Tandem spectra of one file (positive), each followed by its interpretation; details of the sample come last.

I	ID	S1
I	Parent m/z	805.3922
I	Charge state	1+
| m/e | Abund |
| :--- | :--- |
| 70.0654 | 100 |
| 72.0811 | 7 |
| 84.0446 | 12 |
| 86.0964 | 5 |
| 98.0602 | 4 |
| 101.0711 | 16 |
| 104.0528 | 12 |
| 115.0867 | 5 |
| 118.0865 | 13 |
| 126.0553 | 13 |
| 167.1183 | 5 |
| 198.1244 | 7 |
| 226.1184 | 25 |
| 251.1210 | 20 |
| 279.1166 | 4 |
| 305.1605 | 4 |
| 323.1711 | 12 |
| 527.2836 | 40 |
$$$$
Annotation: Ion C37H57N8O10S+, likely [M+H]+ of C37H56N8O10S; structure open. Likely class: Polypeptides. (p = 0.93). Observed at 3.9 min.
Ranked candidates for C37H56N8O10S [M+H]+: 19% CSCCC(N)C(=O)NC(Cc1ccccc1)C(=O)N1CCCC1C(=O)N1CCCC1C(=O)NC(CCC(N)=O)C(=O)NC(CO)C(=O)NC(C(=O)O)C(C)C (in silico) | 81% other
Assigned peaks: 70.0654 C4H8N+ | 72.0811 C4H10N+ | 84.0446 C4H6NO+ | 86.0964 C5H12N+ | 101.0711 C4H9N2O+ | 104.0528 C4H10NS+ | 115.0867 C5H11N2O+ | 118.0865 C5H12NO2+ | 126.0553 C6H8NO2+ | 167.1183 C9H15N2O+ | 198.1244 C9H16N3O2+ | 226.1184 C10H16N3O3+

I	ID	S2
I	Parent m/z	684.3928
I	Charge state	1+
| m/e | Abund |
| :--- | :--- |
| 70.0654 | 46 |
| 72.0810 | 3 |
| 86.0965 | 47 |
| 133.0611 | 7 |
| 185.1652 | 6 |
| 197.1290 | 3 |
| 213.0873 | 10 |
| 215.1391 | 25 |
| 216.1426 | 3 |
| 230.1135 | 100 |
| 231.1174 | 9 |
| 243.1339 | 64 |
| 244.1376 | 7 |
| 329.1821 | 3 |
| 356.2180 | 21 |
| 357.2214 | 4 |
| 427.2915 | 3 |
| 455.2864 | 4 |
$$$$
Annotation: Ion C31H54N7O10+, likely [M+H]+ of C31H53N7O10; structure open. Likely class: Carboxylic acids and derivatives. (p = 0.98). Observed at 3.9 min.
Assigned peaks: 70.0654 C4H8N+ | 86.0965 C5H12N+ | 133.0611 C4H9N2O3+ | 185.1652 C10H21N2O+ | 213.0873 C9H13N2O4+ | 215.1391 C10H19N2O3+ | 230.1135 C9H16N3O4+ | 243.1339 C11H19N2O4+ | 356.2180 C17H30N3O5+

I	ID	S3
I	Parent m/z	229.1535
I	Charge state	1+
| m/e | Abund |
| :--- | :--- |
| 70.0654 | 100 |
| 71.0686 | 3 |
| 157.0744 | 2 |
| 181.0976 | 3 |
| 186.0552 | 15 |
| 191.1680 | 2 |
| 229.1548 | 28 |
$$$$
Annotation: Unassigned. Observed at 4.0 min.

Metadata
Organism: Staphylococcus aureus
Instrument: Q Exactive
Preparation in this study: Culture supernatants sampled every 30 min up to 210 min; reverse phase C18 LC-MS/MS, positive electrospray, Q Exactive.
This injection: time: 090 min; material: culture supernatant; method: C18 reverse phase, positive mode, Q Exactive; medium: cation-adjusted Mueller-Hinton broth
Data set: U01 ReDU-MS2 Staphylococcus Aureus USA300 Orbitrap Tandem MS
Tags: RPMI, CA-MHB, Exo-metabolomics
Accession: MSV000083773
